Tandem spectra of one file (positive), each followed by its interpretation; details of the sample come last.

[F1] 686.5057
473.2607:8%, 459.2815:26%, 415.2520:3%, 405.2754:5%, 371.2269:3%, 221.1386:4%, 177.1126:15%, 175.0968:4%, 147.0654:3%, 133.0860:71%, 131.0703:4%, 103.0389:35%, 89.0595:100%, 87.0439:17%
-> C34H72NO12+; most likely C34H68O12 as [M+NH4]+. No structure assigned. Elutes at 675 s.
Structure candidates for C34H68O12 [M+NH4]+, most likely first: CCCCCCCCCCCCCC(=O)OCCOCCOCCOCCOCCOCCOCCOCCOCCOCCO (0.48) | CCCCCCCCCCCCCCOCCOCCOCCOCCOCCOCCOCCOCCOCCOCC(=O)O (0.03) | not listed (0.49)
Annotated peaks: 87.0439: C4H7O2+ | 89.0595: C4H9O2+ | 103.0389: C4H7O3+ | 131.0703: C6H11O3+ | 133.0860: C6H13O3+ | 175.0968: C8H15O4+ | 177.1126: C8H17O4+

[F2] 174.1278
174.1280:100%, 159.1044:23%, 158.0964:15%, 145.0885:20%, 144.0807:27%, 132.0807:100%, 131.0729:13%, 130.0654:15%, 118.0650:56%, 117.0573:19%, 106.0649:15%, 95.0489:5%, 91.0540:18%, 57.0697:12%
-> Putatively 2,2,4-Trimethyl-1,2-dihydroquinoline (C12H15N, [M+H]+): CC1=CC(C)(C)Nc2ccccc21 No standard was run, so an isomer is possible. Elutes at 720 s.
Annotated peaks: 57.0697: C4H9+ | 91.0540: C7H7+ loss of C5H9N | 106.0649: C7H8N+ loss of C5H8 | 117.0573: C8H7N+• | 118.0650: C8H8N+ loss of C4H8 | 130.0654: C9H8N+ loss of C3H8 | 131.0729: C9H9N+• | 132.0807: C9H10N+ loss of C3H6 | 144.0807: C10H10N+ loss of C2H6 | 145.0885: C10H11N+• | 158.0964: C11H12N+ loss of CH4 | 159.1044: C11H13N+• | 174.1280: C12H16N+ (precursor)

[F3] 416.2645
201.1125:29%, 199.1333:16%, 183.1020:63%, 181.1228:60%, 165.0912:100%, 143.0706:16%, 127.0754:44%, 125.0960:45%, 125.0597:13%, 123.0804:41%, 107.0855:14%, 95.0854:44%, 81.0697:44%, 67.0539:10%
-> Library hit: 2-[5-[2-[2-[5-(2-oxopropyl)oxolan-2-yl]propanoyloxy]butyl]oxolan-2-yl]propanoic acid; C21H34O7; [M+NH4]+; CCC(CC1CCC(C(C)C(=O)O)O1)OC(=O)C(C)C1CCC(CC(C)=O)O1. Elutes at 514 s.
Annotated peaks: 67.0539: C5H7+ | 81.0697: C6H9+ | 95.0854: C7H11+ | 107.0855: C8H11+ | 123.0804: C8H11O+ | 125.0597: C7H9O2+ | 125.0960: C8H13O+ | 127.0754: C7H11O2+ | 143.0706: C7H11O3+ | 165.0912: C10H13O2+ | 181.1228: C11H17O2+ | 183.1020: C10H15O3+ | 199.1333: C11H19O3+ | 201.1125: C10H17O4+

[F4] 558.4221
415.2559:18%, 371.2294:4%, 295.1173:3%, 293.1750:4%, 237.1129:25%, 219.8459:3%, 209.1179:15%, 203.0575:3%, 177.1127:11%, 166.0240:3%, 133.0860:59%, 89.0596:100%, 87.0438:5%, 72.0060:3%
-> C27H60NO10+; most likely C27H56O10 as [M+NH4]+. No structure assigned. Likely class: Organooxygen compounds. Elutes at 581 s.
Structure candidates for C27H56O10 [M+NH4]+, most likely first: CCCCCCCCCOCCOCCOCCOCCOCCOCCOCCOCCOCCO (0.15) | CCCCCCCC(C)OCCOCCOCCOCCOCCOCCOCCOCCOCCO (in silico) (0.06) | not listed (0.79)
Annotated peaks: 87.0438: C4H7O2+ | 89.0596: C4H9O2+ | 133.0860: C6H13O3+ | 177.1127: C8H17O4+ | 209.1179: C12H17O3+ | 237.1129: C13H17O4+ | 293.1750: C17H25O4+

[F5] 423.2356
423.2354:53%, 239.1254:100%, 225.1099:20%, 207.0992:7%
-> Putatively Bonactin (C21H36O7, [M+Na]+): CCC(O)CC1CCC(C(C)C(=O)OC(C)CC2CCC(C(C)C(=O)O)O2)O1. Elutes at 509 s.
Annotated peaks: 207.0992: C10H16NaO3+ | 225.1099: C10H18NaO4+ | 239.1254: C11H20NaO4+ | 423.2354: C21H36NaO7+ (precursor)

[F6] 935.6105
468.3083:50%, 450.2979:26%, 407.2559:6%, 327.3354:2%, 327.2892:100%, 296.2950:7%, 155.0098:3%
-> Ion formula C44H93N2O14P2+; adduct and structure open. Elutes at 630 s.
Annotated peaks: 296.2950: C19H38NO+ | 327.2892: C20H39O3+ | 407.2559: C20H40O6P+ | 450.2979: C22H45NO6P+ | 468.3083: C22H47NO7P+

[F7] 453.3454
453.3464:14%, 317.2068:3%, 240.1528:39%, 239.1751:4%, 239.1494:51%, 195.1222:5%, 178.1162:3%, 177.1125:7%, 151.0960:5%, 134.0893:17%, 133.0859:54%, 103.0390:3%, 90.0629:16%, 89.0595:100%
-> C27H46N2NaO2+; most likely C27H46N2O2 as [M+Na]+. No structure assigned. Another ion of the same compound would help confirm this. Elutes at 720 s.

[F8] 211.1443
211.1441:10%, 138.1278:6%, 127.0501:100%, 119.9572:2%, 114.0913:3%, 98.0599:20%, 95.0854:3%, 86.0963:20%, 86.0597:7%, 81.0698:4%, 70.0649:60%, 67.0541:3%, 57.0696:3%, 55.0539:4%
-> C11H19N2O2+; most likely C11H18N2O2 as [M+H]+. No structure assigned. Elutes at 490 s.
Structure candidates for C11H18N2O2 [M+H]+, most likely first: Cyclo(proline-leucine), CC(C)CC1NC(=O)C2CCCN2C1=O (0.17) | not listed (0.83)
Annotated peaks: 55.0539: C4H7+ | 70.0649: C4H8N+ | 81.0698: C6H9+ | 86.0597: C4H8NO+ | 86.0963: C5H12N+ | 98.0599: C5H8NO+ | 127.0501: C5H7N2O2+ loss of C6H12 | 138.1278: C9H16N+ loss of C2H3NO2 | 211.1441: C11H19N2O2+ (precursor)

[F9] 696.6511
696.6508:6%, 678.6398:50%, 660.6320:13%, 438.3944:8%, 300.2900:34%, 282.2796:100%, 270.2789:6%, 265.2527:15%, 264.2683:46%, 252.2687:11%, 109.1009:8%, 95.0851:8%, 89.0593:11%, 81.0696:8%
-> C43H86NO5+; most likely C43H85NO5 as [M+H]+. No structure assigned. Elutes at 760 s.
Annotated peaks: 81.0696: C6H9+ | 95.0851: C7H11+ | 109.1009: C8H13+ | 252.2687: C17H34N+ | 264.2683: C18H34N+ | 265.2527: C18H33O+ | 270.2789: C17H36NO+ | 282.2796: C18H36NO+ | 300.2900: C18H38NO2+ | 438.3944: C27H52NO3+ | 678.6398: C43H84NO4+ loss of H2O | 696.6508: C43H86NO5+ (precursor)

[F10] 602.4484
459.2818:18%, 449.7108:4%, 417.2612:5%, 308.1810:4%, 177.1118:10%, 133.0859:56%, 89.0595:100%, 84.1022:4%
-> C29H64NO11+; most likely C29H60O11 as [M+NH4]+. No structure assigned. Elutes at 582 s.
Structure candidates for C29H60O11 [M+NH4]+, most likely first: CCCCCCCCCOCCOCCOCCOCCOCCOCCOCCOCCOCCOCCO (0.18) | CCCCCCCC(C)OCCOCCOCCOCCOCCOCCOCCOCCOCCOCCO (in silico) (0.03) | not listed (0.79)
Annotated peaks: 89.0595: C4H9O2+ | 133.0859: C6H13O3+ | 177.1118: C8H17O4+

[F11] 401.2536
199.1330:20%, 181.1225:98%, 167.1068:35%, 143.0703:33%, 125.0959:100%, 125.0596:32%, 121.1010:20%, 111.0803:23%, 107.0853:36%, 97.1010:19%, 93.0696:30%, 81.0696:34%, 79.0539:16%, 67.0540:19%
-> C21H37O7+; most likely C21H36O7 as [M+H]+. No structure assigned. Elutes at 509 s.
Structure candidates for C21H36O7 [M+H]+, most likely first: Bonactin, CCC(O)CC1CCC(C(C)C(=O)OC(C)CC2CCC(C(C)C(=O)O)O2)O1 (0.47) | Feigrisolide C, CCC(O)CC1CCC(O)C(C)C(=O)OC(C)CC2CCC(O2)C(C)C(=O)O1 (0.16) | homononactyl nonactate, CCC(CC1CCC(C(C)C(=O)O)O1)OC(=O)C(C)C1CCC(CC(C)O)O1 (0.11) | not listed (0.26)
Annotated peaks: 67.0540: C5H7+ | 79.0539: C6H7+ | 81.0696: C6H9+ | 93.0696: C7H9+ | 97.1010: C7H13+ | 107.0853: C8H11+ | 111.0803: C7H11O+ | 121.1010: C9H13+ | 125.0596: C7H9O2+ | 125.0959: C8H13O+ | 143.0703: C7H11O3+ | 167.1068: C10H15O2+ | 181.1225: C11H17O2+ | 199.1330: C11H19O3+

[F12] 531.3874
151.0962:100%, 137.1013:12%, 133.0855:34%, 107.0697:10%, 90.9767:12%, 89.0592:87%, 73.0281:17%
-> C27H56NaO8+; most likely C27H56O8 as [M+Na]+. No structure assigned. Another ion of the same compound would help confirm this. Elutes at 779 s.
Annotated peaks: 73.0281: C3H5O2+ | 107.0697: C4H11O3+ | 151.0962: C6H15O4+

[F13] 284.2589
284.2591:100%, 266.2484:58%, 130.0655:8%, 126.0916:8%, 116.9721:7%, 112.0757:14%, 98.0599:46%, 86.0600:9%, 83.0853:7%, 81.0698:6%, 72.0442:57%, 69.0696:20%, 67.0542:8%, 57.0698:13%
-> Ion formula C17H34NO2+; adduct and structure open. Elutes at 575 s.
Annotated peaks: 57.0698: C4H9+ | 67.0542: C5H7+ | 69.0696: C5H9+ | 72.0442: C3H6NO+ | 81.0698: C6H9+ | 83.0853: C6H11+ | 86.0600: C4H8NO+ | 98.0599: C5H8NO+ | 112.0757: C6H10NO+ | 126.0916: C7H12NO+ | 266.2484: C17H32NO+ loss of H2O | 284.2591: C17H34NO2+ (precursor)

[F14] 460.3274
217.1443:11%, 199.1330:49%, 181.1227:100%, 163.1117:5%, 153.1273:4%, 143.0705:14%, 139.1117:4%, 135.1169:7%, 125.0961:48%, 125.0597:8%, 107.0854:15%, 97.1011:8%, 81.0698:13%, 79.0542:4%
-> Level 3: related to the [M+NH4]+ ion of Bonactin, CCC(O)CC1CCC(C(C)C(=O)OC(C)CC2CCC(C(C)C(=O)O)O2)O1, with +C3H6 (+42.0470 Da). Ion C24H46NO7+, neutral C24H42O7. Treat the relationship as a lead only. Elutes at 540 s.
Annotated peaks: 79.0542: C6H7+ | 81.0698: C6H9+ | 97.1011: C7H13+ | 107.0854: C8H11+ | 125.0597: C7H9O2+ | 125.0961: C8H13O+ | 135.1169: C10H15+ | 139.1117: C9H15O+ | 143.0705: C7H11O3+ | 153.1273: C10H17O+ | 163.1117: C11H15O+ | 181.1227: C11H17O2+ | 199.1330: C11H19O3+ | 217.1443: C11H21O4+

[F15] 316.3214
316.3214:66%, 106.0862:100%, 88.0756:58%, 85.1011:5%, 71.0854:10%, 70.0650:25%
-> Level 3: related to the [M+H]+ ion of 2,2'-(Tetradecylimino)diethanol, CCCCCCCCCCCCCCN(CCO)CCO, with +CH2 (+14.0157 Da). Ion C19H42NO2+, neutral C19H41NO2. Probably one more CH2 (methylated form or homolog); the site is not known. The formula is firmer than the structure. Elutes at 556 s.
Annotated peaks: 70.0650: C4H8N+ | 71.0854: C5H11+ | 85.1011: C6H13+ | 88.0756: C4H10NO+ | 106.0862: C4H12NO2+ | 316.3214: C19H42NO2+ (precursor)

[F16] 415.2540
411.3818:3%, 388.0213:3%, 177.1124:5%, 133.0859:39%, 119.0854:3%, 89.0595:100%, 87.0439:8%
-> C18H38O10, seen as [M+H]+; assigned to Nonaethylene glycol, OCCOCCOCCOCCOCCOCCOCCOCCOCCO. Elutes at 664 s.
Structure candidates for C18H38O10 [M+H]+, most likely first: Nonaethylene glycol, OCCOCCOCCOCCOCCOCCOCCOCCOCCO (0.92) | not listed (0.08)
Annotated peaks: 87.0439: C4H7O2+ | 89.0595: C4H9O2+ | 133.0859: C6H13O3+ | 177.1124: C8H17O4+

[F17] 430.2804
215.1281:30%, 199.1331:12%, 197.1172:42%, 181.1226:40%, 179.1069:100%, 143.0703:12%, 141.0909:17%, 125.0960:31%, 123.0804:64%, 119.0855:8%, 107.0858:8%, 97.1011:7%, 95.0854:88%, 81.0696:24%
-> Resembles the [M+NH4]+ spectrum of 2-[5-[2-[2-[5-(2-oxopropyl)oxolan-2-yl]propanoyloxy]butyl]oxolan-2-yl]propanoic acid (CCC(CC1CCC(C(C)C(=O)O)O1)OC(=O)C(C)C1CCC(CC(C)=O)O1, m/z 416.2643); the precursor differs by +CH2. That gives C22H36O7 ([M+NH4]+). The link is tentative. Elutes at 545 s.
Annotated peaks: 81.0696: C6H9+ | 95.0854: C7H11+ | 97.1011: C7H13+ | 107.0858: C8H11+ | 119.0855: C9H11+ | 123.0804: C8H11O+ | 125.0960: C8H13O+ | 141.0909: C8H13O2+ | 143.0703: C7H11O3+ | 179.1069: C11H15O2+ | 181.1226: C11H17O2+ | 197.1172: C11H17O3+ | 199.1331: C11H19O3+ | 215.1281: C11H19O4+

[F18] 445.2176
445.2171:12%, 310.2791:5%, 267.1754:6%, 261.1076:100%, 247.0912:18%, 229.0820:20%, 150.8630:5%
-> No annotation. Elutes at 509 s.

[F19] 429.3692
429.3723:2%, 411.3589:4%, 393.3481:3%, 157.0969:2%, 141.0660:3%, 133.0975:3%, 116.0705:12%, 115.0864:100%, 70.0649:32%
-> C24H49N2O4+; most likely C24H48N2O4 as [M+H]+. No structure assigned. Elutes at 579 s.
Structure candidates for C24H48N2O4 [M+H]+, most likely first: CCCCCCCCCCCCCCCCC(O)CC(=O)NC(CCCN)C(=O)O (in silico) (0.21) | not listed (0.79)
Annotated peaks: 70.0649: C4H8N+ | 115.0864: C5H11N2O+ | 116.0705: C5H10NO2+ | 411.3589: C24H47N2O3+ loss of H2O | 429.3723: C24H49N2O4+ (precursor)

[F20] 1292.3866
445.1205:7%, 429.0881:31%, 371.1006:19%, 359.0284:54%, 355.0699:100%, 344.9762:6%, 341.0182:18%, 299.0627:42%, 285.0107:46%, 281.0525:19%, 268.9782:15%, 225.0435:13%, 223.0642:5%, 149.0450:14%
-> Unassigned. Elutes at 719 s.

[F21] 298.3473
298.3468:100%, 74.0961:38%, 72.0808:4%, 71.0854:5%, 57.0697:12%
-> Ion formula C20H44N+; adduct and structure open. Elutes at 594 s.
Annotated peaks: 57.0697: C4H9+ | 71.0854: C5H11+ | 72.0808: C4H10N+ | 74.0961: C4H12N+ | 298.3468: C20H44N+ (precursor)

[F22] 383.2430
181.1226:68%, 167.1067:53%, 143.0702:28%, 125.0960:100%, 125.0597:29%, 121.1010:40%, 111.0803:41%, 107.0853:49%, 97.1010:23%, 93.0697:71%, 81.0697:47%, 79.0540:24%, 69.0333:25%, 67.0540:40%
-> C21H35O6+; most likely C21H34O6 as [M+H]+. No structure assigned. Elutes at 509 s.
Annotated peaks: 67.0540: C5H7+ | 69.0333: C4H5O+ | 79.0540: C6H7+ | 81.0697: C6H9+ | 93.0697: C7H9+ | 97.1010: C7H13+ | 107.0853: C8H11+ | 111.0803: C7H11O+ | 121.1010: C9H13+ | 125.0597: C7H9O2+ | 125.0960: C8H13O+ | 143.0702: C7H11O3+ | 167.1067: C10H15O2+ | 181.1226: C11H17O2+

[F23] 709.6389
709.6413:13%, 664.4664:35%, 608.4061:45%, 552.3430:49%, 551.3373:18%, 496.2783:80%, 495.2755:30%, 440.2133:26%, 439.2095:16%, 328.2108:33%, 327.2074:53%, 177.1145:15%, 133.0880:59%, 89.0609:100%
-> No annotation. Elutes at 704 s.

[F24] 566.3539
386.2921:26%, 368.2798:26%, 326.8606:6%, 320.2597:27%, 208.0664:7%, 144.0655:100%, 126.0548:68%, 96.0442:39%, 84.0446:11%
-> C27H52NO11+; most likely C27H51NO11 as [M+H]+. No structure assigned. Likely class: Organooxygen compounds. Elutes at 529 s.
Annotated peaks: 84.0446: C4H6NO+ | 96.0442: C5H6NO+ | 126.0548: C6H8NO2+ | 144.0655: C6H10NO3+ | 368.2798: C21H38NO4+

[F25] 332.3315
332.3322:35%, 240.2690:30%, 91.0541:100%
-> Ion formula C23H42N+; adduct and structure open. Elutes at 586 s.
Annotated peaks: 91.0541: C7H7+ | 240.2690: C16H34N+ loss of C7H8 | 332.3322: C23H42N+ (precursor)

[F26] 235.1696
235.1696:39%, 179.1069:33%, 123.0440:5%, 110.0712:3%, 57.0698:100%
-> Ion formula C15H23O2+; adduct and structure open. Elutes at 599 s.
Annotated peaks: 57.0698: C4H9+ | 123.0440: C7H7O2+ | 179.1069: C11H15O2+ loss of C4H8 | 235.1696: C15H23O2+ (precursor)

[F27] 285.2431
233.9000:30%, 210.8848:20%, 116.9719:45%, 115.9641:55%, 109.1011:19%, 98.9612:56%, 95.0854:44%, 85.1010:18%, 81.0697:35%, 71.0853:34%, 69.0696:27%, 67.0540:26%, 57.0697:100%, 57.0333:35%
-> Ion formula C17H33O3+; adduct and structure open. Elutes at 605 s.
Annotated peaks: 57.0333: C3H5O+ | 57.0697: C4H9+ | 67.0540: C5H7+ | 69.0696: C5H9+ | 71.0853: C5H11+ | 81.0697: C6H9+ | 85.1010: C6H13+ | 95.0854: C7H11+ | 109.1011: C8H13+

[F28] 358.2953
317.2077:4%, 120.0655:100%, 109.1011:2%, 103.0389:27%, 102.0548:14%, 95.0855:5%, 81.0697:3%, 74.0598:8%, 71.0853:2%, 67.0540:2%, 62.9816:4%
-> C20H39NO4, [M+H]+: Thr-C16:0 or an isomer (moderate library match). CCCCCCCCCCCCCCCC(=O)NC(C(=O)O)C(C)O Alternative with the same formula: CCCCCCCCCCCCCCCC(=O)NC(CCO)C(=O)O. Elutes at 648 s.
Annotated peaks: 67.0540: C5H7+ | 71.0853: C5H11+ | 74.0598: C3H8NO+ | 81.0697: C6H9+ | 95.0855: C7H11+ | 102.0548: C4H8NO2+ | 109.1011: C8H13+ | 120.0655: C4H10NO3+

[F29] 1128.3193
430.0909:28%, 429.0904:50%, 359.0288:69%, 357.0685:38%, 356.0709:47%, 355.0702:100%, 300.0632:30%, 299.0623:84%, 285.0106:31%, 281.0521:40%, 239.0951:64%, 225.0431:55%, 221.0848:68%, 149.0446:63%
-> No confident match or formula. Elutes at 765 s.

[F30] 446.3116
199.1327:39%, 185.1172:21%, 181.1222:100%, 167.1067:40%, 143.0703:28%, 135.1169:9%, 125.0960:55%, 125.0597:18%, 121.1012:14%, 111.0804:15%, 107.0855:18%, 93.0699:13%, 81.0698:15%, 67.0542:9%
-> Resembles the [M+NH4]+ spectrum of Bonactin (CCC(O)CC1CCC(C(C)C(=O)OC(C)CC2CCC(C(C)C(=O)O)O2)O1, m/z 418.2799); the precursor differs by +C2H4. So [M+NH4]+ of C23H40O7. Elutes at 509 s.
Annotated peaks: 81.0698: C6H9+ | 93.0699: C7H9+ | 107.0855: C8H11+ | 111.0804: C7H11O+ | 121.1012: C9H13+ | 125.0597: C7H9O2+ | 125.0960: C8H13O+ | 135.1169: C10H15+ | 143.0703: C7H11O3+ | 167.1067: C10H15O2+ | 181.1222: C11H17O2+ | 185.1172: C10H17O3+ | 199.1327: C11H19O3+

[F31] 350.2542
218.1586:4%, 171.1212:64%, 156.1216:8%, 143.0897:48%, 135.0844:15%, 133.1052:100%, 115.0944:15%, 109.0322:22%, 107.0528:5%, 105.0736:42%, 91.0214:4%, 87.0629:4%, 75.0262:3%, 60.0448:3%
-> Not annotated. Elutes at 546 s.

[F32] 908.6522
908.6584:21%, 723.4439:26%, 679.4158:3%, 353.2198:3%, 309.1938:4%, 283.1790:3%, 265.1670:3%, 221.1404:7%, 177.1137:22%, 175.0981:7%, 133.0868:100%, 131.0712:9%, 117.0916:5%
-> No annotation. Elutes at 641 s.

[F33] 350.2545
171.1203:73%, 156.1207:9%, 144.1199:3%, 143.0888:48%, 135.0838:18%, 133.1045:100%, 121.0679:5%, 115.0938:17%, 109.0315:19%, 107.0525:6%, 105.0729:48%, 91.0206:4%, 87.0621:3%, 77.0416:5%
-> Unknown. Elutes at 542 s.

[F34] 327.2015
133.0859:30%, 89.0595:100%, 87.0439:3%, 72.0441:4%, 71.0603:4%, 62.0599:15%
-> [M+H]+ of C14H30O8: heptaethylene glycol, OCCOCCOCCOCCOCCOCCOCCO, or an isomer much like it. Elutes at 665 s.
Structure candidates for C14H30O8 [M+H]+, most likely first: heptaethylene glycol, OCCOCCOCCOCCOCCOCCOCCO (0.40) | not listed (0.60)
Annotated peaks: 89.0595: C4H9O2+ | 133.0859: C6H13O3+

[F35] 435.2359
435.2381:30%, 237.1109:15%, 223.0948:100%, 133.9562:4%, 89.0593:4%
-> Ion formula C22H36NaO7+; adduct and structure open. Elutes at 541 s.
Annotated peaks: 89.0593: C4H9O2+ | 223.0948: C10H16NaO4+ | 435.2381: C22H36NaO7+ (precursor)

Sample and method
Organism: Amycolatopsis japonicum
Acquired on: Orbitrap ID-X
Preparation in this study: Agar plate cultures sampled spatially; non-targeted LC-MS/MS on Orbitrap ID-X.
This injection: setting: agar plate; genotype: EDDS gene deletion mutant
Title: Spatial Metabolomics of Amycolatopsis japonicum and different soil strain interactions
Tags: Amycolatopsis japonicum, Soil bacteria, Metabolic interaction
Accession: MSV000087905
